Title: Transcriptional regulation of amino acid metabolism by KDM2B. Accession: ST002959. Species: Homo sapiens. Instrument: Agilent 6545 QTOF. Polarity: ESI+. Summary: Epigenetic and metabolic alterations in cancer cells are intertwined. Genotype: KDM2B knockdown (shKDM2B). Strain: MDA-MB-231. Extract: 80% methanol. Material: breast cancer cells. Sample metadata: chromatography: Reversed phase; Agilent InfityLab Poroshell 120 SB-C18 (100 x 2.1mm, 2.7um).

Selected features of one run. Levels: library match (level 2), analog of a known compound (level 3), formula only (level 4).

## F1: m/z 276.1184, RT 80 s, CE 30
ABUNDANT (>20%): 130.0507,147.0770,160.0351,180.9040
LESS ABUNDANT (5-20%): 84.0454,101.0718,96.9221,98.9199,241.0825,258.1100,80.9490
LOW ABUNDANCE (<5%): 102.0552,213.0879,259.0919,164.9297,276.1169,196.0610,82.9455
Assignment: Ion formula C10H18N3O6+; adduct and structure open.
Fragment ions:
276.1169: C10H18N3O6+ (precursor)
258.1100: C10H16N3O5+ (H2O lost)
241.0825: C10H13N2O5+ (H2O + NH3 lost)
213.0879: C9H13N2O4+ (CH5NO2 lost)
160.0351: C4H6N3O4+
147.0770: C5H11N2O3+
130.0507: C5H8NO3+
102.0552: C4H8NO2+
101.0718: C4H9N2O+
84.0454: C4H6NO+

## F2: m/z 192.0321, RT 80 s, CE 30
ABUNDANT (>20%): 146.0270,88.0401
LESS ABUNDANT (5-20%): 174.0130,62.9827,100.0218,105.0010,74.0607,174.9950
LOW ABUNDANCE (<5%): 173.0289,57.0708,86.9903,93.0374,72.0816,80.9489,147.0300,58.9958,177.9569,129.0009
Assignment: Ion C6H10NO4S+, likely [M+H]+ of C6H9NO4S; structure open.
Possible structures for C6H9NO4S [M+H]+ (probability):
2-methyl-1,3-thiazolidine-2,4-dicarboxylic acid, CC1(C(=O)O)NC(C(=O)O)CS1, p=0.50
2-(carboxymethyl)-1,3-thiazolidine-4-carboxylic acid, O=C(O)CC1NC(C(=O)O)CS1, p=0.08
2-methyl-1,3-thiazolidine-2,5-dicarboxylic acid, CC1(C(=O)O)NCC(C(=O)O)S1, p=0.05
thiomorpholine-3,5-dicarboxylic acid, O=C(O)C1CSCC(C(=O)O)N1, p=0.04
something else, p=0.33
Fragment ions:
146.0270: C5H8NO2S+ (CH2O2 lost)
105.0010: C3H5O2S+ (C3H5NO2 lost)
100.0218: C4H6NS+ (C2H4O4 lost)
88.0401: C3H6NO2+
74.0607: C3H8NO+
57.0708: C4H9+

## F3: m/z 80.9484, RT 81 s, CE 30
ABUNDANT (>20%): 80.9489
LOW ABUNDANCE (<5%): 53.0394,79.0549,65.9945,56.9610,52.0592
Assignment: No annotation.

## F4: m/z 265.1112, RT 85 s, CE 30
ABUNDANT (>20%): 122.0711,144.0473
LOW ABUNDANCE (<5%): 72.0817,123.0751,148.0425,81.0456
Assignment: Ion formula C12H17N4OS+; adduct and structure open.
Fragment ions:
122.0711: C6H8N3+

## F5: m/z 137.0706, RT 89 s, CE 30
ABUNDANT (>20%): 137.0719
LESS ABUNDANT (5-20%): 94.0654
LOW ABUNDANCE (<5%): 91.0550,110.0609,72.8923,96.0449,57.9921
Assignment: Ion formula C7H9N2O+; adduct and structure open.
Fragment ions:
137.0719: C7H9N2O+ (precursor)
110.0609: C6H8NO+ (HCN lost)
96.0449: C5H6NO+ (C2H3N lost)
94.0654: C6H8N+ (HNCO lost)

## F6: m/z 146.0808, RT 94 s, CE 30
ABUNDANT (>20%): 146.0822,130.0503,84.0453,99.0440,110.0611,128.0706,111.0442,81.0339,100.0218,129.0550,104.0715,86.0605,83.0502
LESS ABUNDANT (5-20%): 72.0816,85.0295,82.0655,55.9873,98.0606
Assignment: Ion formula C6H12NO3+; adduct and structure open.
Fragment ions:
146.0822: C6H12NO3+ (precursor)
130.0503: C5H8NO3+ (CH4 lost)
129.0550: C6H9O3+ (NH3 lost)
128.0706: C6H10NO2+ (H2O lost)
111.0442: C6H7O2+ (H2O + NH3 lost)
110.0611: C6H8NO+ (2 H2O lost)
104.0715: C4H10NO2+ (C2H2O lost)
99.0440: C5H7O2+ (CH5NO lost)
98.0606: C5H8NO+ (CH4O2 lost)
86.0605: C4H8NO+ (C2H4O2 lost)
85.0295: C4H5O2+ (C2H7NO lost)
84.0453: C4H6NO+ (C2H6O2 lost)
83.0502: C5H7O+ (CH5NO2 lost)
82.0655: C5H8N+ (CH2O2 + H2O lost)
81.0339: C5H5O+ (CH7NO2 lost)
72.0816: C4H10N+ (C2H2O3 lost)

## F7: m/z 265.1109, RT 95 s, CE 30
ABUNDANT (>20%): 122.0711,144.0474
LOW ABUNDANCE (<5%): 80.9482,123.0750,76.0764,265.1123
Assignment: Ion formula C12H17N4OS+; adduct and structure open. Likely class: Diazines.
Fragment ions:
265.1123: C12H17N4OS+ (precursor)
144.0474: C6H10NOS+
122.0711: C6H8N3+

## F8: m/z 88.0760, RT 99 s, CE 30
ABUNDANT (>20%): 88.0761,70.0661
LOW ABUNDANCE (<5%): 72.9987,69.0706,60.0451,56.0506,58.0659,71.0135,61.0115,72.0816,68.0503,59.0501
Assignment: Unassigned.

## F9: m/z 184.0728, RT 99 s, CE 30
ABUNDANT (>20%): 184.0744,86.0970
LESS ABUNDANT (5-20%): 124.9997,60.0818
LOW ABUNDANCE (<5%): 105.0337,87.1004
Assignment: Ion formula C5H15NO4P+; adduct and structure open.
Fragment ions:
184.0744: C5H15NO4P+ (precursor)
124.9997: C2H6O4P+ (C3H9N lost)
86.0970: C5H12N+ (H3PO4 lost)
60.0818: C3H10N+

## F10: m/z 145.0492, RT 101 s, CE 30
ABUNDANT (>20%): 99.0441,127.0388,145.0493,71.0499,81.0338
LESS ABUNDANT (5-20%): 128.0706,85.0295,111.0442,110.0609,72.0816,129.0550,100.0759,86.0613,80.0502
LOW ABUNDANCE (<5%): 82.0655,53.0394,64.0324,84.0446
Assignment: Ion formula C6H9O4+; adduct and structure open. Possibly formed in the source.
Fragment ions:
145.0493: C6H9O4+ (precursor)
127.0388: C6H7O3+ (H2O lost)
99.0441: C5H7O2+ (CH2O2 lost)
85.0295: C4H5O2+ (C2H4O2 lost)
81.0338: C5H5O+ (CH2O2 + H2O lost)
71.0499: C4H7O+ (C2H2O3 lost)
53.0394: C4H5+ (C2H4O4 lost)

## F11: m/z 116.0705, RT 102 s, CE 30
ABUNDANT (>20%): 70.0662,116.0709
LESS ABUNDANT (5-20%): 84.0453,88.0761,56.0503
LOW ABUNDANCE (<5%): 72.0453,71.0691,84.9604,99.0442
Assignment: Ion formula C5H10NO2+; adduct and structure open. Possibly formed in the source.
Fragment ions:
116.0709: C5H10NO2+ (precursor)
88.0761: C4H10NO+ (CO lost)
84.0453: C4H6NO+ (CH4O lost)
72.0453: C3H6NO+ (C2H4O lost)
70.0662: C4H8N+ (CH2O2 lost)
56.0503: C3H6N+ (C2H4O2 lost)

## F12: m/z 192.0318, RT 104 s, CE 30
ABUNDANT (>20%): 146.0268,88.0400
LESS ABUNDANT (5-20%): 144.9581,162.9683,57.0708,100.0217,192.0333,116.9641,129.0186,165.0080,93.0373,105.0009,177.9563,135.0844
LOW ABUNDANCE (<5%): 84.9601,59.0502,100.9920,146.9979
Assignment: Ion C6H10NO4S+, likely [M+H]+ of C6H9NO4S; structure open.
Possible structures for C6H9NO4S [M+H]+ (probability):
2-methyl-1,3-thiazolidine-2,4-dicarboxylic acid, CC1(C(=O)O)NC(C(=O)O)CS1, p=0.29
thiomorpholine-3,5-dicarboxylic acid, O=C(O)C1CSCC(C(=O)O)N1, p=0.06
2-(carboxymethyl)-1,3-thiazolidine-4-carboxylic acid, O=C(O)CC1NC(C(=O)O)CS1, p=0.06
something else, p=0.59
Fragment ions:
192.0333: C6H10NO4S+ (precursor)
146.0268: C5H8NO2S+ (CH2O2 lost)
129.0186: C5H5O4+ (CH5NS lost)
116.9641: C3HO3S+ (C3H9NO lost)
105.0009: C3H5O2S+ (C3H5NO2 lost)
100.0217: C4H6NS+ (C2H4O4 lost)
93.0373: C3H9OS+ (C3HNO3 lost)
88.0400: C3H6NO2+
59.0502: C3H7O+
57.0708: C4H9+

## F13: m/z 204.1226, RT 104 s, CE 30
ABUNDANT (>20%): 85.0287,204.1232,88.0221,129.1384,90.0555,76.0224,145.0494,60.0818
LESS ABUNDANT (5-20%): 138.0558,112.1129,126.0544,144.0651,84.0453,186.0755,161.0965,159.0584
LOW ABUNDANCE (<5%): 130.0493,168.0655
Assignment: Ion formula C9H18NO4+; adduct and structure open.
Fragment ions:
204.1232: C9H18NO4+ (precursor)
145.0494: C6H9O4+ (C3H9N lost)
144.0651: C6H10NO3+ (C3H8O lost)
138.0558: C7H8NO2+ (C2H10O2 lost)
126.0544: C6H8NO2+ (C3H10O2 lost)
112.1129: C7H14N+ (C2H4O4 lost)
90.0555: C3H8NO2+
85.0287: C4H5O2+
84.0453: C4H6NO+
60.0818: C3H10N+

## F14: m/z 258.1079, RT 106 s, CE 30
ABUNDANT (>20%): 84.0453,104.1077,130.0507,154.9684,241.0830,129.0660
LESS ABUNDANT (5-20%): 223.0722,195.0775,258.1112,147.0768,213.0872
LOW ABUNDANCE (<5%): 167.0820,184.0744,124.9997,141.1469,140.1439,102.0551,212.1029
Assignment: Ion formula C10H16N3O5+; adduct and structure open. This ion alone may not settle the call.
Fragment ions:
258.1112: C10H16N3O5+ (precursor)
241.0830: C10H13N2O5+ (NH3 lost)
223.0722: C10H11N2O4+ (H2O + NH3 lost)
213.0872: C9H13N2O4+ (CH3NO lost)
195.0775: C9H11N2O3+ (CH5NO2 lost)
167.0820: C8H11N2O2+ (C2H5NO3 lost)
147.0768: C5H11N2O3+
130.0507: C5H8NO3+
129.0660: C5H9N2O2+
84.0453: C4H6NO+

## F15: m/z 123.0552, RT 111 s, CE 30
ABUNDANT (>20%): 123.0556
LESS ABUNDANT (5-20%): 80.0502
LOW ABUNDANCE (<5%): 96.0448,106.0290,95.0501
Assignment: [M+H]+ of C6H6N2O: Nicotinamide, NC(=O)c1cccnc1.
Possible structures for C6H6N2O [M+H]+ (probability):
Nicotinamide, NC(=O)c1cccnc1, p=0.91
something else, p=0.09
Fragment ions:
123.0556: C6H7N2O+ (precursor)
106.0290: C6H4NO+ (NH3 lost)
96.0448: C5H6NO+ (HCN lost)
80.0502: C5H6N+ (HNCO lost)

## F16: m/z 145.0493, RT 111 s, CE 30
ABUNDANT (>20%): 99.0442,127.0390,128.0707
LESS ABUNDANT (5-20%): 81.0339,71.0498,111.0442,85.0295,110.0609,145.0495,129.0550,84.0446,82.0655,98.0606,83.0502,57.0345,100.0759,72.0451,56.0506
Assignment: Ion formula C6H9O4+; adduct and structure open. Possibly formed in the source.
Fragment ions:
145.0495: C6H9O4+ (precursor)
127.0390: C6H7O3+ (H2O lost)
99.0442: C5H7O2+ (CH2O2 lost)
85.0295: C4H5O2+ (C2H4O2 lost)
83.0502: C5H7O+ (CH2O3 lost)
81.0339: C5H5O+ (CH2O2 + H2O lost)
71.0498: C4H7O+ (C2H2O3 lost)
57.0345: C3H5O+ (C3H4O3 lost)

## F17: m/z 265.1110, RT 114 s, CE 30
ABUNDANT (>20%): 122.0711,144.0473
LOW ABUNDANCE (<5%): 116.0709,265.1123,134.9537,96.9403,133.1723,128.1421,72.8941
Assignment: Ion formula C12H17N4OS+; adduct and structure open.
Fragment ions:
265.1123: C12H17N4OS+ (precursor)
144.0473: C6H10NOS+
122.0711: C6H8N3+

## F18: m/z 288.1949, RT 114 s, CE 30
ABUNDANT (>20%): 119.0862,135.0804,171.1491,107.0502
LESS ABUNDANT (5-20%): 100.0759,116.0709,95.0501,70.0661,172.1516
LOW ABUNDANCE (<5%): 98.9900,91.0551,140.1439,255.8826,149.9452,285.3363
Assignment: Ion C18H26NO2+, likely [M+NH4]+ of C18H22O2; structure open. Likely class: Benzene and substituted derivatives.
Fragment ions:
135.0804: C9H11O+
119.0862: C9H11+
107.0502: C7H7O+
95.0501: C6H7O+
91.0551: C7H7+

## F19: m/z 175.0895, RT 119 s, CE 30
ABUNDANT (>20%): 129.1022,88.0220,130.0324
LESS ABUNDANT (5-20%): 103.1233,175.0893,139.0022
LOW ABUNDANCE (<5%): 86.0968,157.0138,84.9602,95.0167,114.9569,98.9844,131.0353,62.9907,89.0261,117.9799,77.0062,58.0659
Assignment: Ion formula C7H15N2OS+; adduct and structure open.
Possible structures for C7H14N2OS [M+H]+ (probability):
N,N-dimethylmorpholine-4-carbothioamide, CN(C)C(=S)N1CCOCC1, p=0.06
S-(2-aminoethyl) pyrrolidine-2-carbothioate, NCCSC(=O)C1CCCN1, p=0.04
something else, p=0.90
Fragment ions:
175.0893: C7H15N2OS+ (precursor)
130.0324: C5H8NOS+ (C2H7N lost)
129.1022: C6H13N2O+ (CH2S lost)
103.1233: C5H15N2+ (C2OS lost)
88.0220: C3H6NS+ (C4H9NO lost)

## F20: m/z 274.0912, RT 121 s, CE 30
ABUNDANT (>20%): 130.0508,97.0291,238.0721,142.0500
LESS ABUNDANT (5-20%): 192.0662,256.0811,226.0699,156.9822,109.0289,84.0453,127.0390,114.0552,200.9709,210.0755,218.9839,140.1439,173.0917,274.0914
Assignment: Ion formula C11H16NO7+; adduct and structure open. Likely class: Carboxylic acids and derivatives.
Possible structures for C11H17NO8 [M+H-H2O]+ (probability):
N-Fructosyl pyroglutamate, O=C(O)C1CCC(=O)N1CC1(O)OC(CO)C(O)C1O, p=0.12
O=C(O)C1CCC(=O)N1CC1(O)OCC(O)C(O)C1O, p=0.07
O=C(CN1C(=O)CCC1C(=O)O)C(O)C(O)C(O)CO, p=0.04
something else, p=0.77
Fragment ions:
274.0914: C11H16NO7+ (precursor)
238.0721: C11H12NO5+ (2 H2O lost)
192.0662: C10H10NO3+ (CH6O4 lost)
142.0500: C6H8NO3+
130.0508: C5H8NO3+
127.0390: C6H7O3+
114.0552: C5H8NO2+
109.0289: C6H5O2+
97.0291: C5H5O2+
84.0453: C4H6NO+

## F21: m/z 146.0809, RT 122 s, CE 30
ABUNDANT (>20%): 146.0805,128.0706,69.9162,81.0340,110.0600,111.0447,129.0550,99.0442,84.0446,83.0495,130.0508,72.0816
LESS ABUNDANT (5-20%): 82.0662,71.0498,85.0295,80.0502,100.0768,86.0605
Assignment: Ion formula C6H12NO3+; adduct and structure open.
Fragment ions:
146.0805: C6H12NO3+ (precursor)
130.0508: C5H8NO3+ (CH4 lost)
129.0550: C6H9O3+ (NH3 lost)
128.0706: C6H10NO2+ (H2O lost)
111.0447: C6H7O2+ (H2O + NH3 lost)
110.0600: C6H8NO+ (2 H2O lost)
100.0768: C5H10NO+ (CH2O2 lost)
99.0442: C5H7O2+ (CH5NO lost)
86.0605: C4H8NO+ (C2H4O2 lost)
85.0295: C4H5O2+ (C2H7NO lost)
84.0446: C4H6NO+ (C2H6O2 lost)
83.0495: C5H7O+ (CH5NO2 lost)
82.0662: C5H8N+ (CH2O2 + H2O lost)
81.0340: C5H5O+ (CH7NO2 lost)
80.0502: C5H6N+ (CH6O3 lost)
72.0816: C4H10N+ (C2H2O3 lost)
71.0498: C4H7O+ (C2H5NO2 lost)

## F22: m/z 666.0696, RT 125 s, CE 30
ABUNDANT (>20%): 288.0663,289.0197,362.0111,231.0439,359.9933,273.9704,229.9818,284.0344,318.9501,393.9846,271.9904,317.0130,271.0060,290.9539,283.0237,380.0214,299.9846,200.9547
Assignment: Unassigned.

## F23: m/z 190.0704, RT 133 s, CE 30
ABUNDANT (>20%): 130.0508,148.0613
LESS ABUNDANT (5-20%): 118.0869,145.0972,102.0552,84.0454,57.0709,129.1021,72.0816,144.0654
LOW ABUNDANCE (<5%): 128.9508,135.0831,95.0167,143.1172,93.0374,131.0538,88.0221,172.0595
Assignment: Ion C7H12NO5+, likely [M+H]+ of C7H11NO5; structure open.
Possible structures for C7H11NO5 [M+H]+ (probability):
N-acetyl-dl-glutamic acid, CC(=O)NC(CCC(=O)O)C(=O)O, p=0.18
something else, p=0.82
Fragment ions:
148.0613: C5H10NO4+ (C2H2O lost)
144.0654: C6H10NO3+ (CH2O2 lost)
130.0508: C5H8NO3+ (C2H4O2 lost)
118.0869: C5H12NO2+ (C2O3 lost)
102.0552: C4H8NO2+ (C3H4O3 lost)
84.0454: C4H6NO+
72.0816: C4H10N+
57.0709: C4H9+

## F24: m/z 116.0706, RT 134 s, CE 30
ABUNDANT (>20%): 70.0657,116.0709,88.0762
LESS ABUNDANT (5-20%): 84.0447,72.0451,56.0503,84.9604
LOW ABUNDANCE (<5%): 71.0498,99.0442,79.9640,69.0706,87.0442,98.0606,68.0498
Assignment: Ion C5H10NO2+, likely [M+H]+ of C5H9NO2; structure open.
Fragment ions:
116.0709: C5H10NO2+ (precursor)
88.0762: C4H10NO+ (CO lost)
84.0447: C4H6NO+ (CH4O lost)
72.0451: C3H6NO+ (C2H4O lost)
71.0498: C4H7O+ (CH3NO lost)
70.0657: C4H8N+ (CH2O2 lost)
56.0503: C3H6N+ (C2H4O2 lost)

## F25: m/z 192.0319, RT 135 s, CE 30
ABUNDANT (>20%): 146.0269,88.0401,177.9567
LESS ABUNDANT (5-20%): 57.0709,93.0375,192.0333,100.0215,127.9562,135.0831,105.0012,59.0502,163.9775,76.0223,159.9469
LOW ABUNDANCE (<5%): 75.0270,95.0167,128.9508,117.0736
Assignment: Ion C6H10NO4S+, likely [M+H]+ of C6H9NO4S; structure open.
Possible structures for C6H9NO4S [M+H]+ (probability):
2-methyl-1,3-thiazolidine-2,4-dicarboxylic acid, CC1(C(=O)O)NC(C(=O)O)CS1, p=0.29
thiomorpholine-3,5-dicarboxylic acid, O=C(O)C1CSCC(C(=O)O)N1, p=0.06
2-(carboxymethyl)-1,3-thiazolidine-4-carboxylic acid, O=C(O)CC1NC(C(=O)O)CS1, p=0.06
something else, p=0.59
Fragment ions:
192.0333: C6H10NO4S+ (precursor)
146.0269: C5H8NO2S+ (CH2O2 lost)
105.0012: C3H5O2S+ (C3H5NO2 lost)
100.0215: C4H6NS+ (C2H4O4 lost)
95.0167: C2H7O2S+ (C4H3NO2 lost)
93.0375: C3H9OS+ (C3HNO3 lost)
88.0401: C3H6NO2+
76.0223: C2H6NS+
75.0270: C3H7S+
59.0502: C3H7O+
57.0709: C4H9+

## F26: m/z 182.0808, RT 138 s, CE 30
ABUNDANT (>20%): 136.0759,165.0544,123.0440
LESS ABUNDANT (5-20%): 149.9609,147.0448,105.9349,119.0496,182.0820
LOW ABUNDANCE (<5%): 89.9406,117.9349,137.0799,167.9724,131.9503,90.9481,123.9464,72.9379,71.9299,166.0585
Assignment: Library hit: Tyrosine; C9H11NO3; [M+H]+; NC(Cc1ccc(O)cc1)C(=O)O.
Fragment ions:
182.0820: C9H12NO3+ (precursor)
165.0544: C9H9O3+ (NH3 lost)
147.0448: C9H7O2+ (H2O + NH3 lost)
136.0759: C8H10NO+ (CH2O2 lost)
123.0440: C7H7O2+ (C2H5NO lost)
119.0496: C8H7O+ (CH5NO2 lost)

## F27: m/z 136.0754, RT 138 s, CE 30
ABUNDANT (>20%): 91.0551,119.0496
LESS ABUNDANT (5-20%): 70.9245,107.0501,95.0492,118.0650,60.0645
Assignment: Ion formula C8H10NO+; adduct and structure open. Possibly formed in the source.
Fragment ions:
119.0496: C8H7O+ (NH3 lost)
118.0650: C8H8N+ (H2O lost)
107.0501: C7H7O+ (CH3N lost)
95.0492: C6H7O+ (C2H3N lost)
91.0551: C7H7+ (CH3NO lost)

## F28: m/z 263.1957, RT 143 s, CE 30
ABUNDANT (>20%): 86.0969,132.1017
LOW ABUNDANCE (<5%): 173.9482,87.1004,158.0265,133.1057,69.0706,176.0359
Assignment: Ion formula C12H27N2O4+; adduct and structure open. Likely class: Carboxylic acids and derivatives.
Fragment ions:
132.1017: C6H14NO2+
86.0969: C5H12N+

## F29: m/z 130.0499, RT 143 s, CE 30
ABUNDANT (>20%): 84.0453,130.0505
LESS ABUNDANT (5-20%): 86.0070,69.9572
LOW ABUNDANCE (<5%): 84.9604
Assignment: Ion formula C5H8NO3+; adduct and structure open.
Possible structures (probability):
glutamic acid, NC(CCC(=O)O)C(=O)O as [M+H-H2O]+, p=0.30
Pyroglutamic acid, O=C1CCC(C(=O)O)N1 as [M+H]+, p=0.18
4-hydroxy-2,3-dihydro-1H-pyrrole-2-carboxylic acid, O=C(O)C1CC(O)=CN1 as [M+H]+, p=0.06
1-formylazetidine-2-carboxylic acid, O=CN1CCC1C(=O)O as [M+H]+, p=0.03
something else, p=0.43
Fragment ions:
130.0505: C5H8NO3+ (precursor)
84.0453: C4H6NO+ (CH2O2 lost)
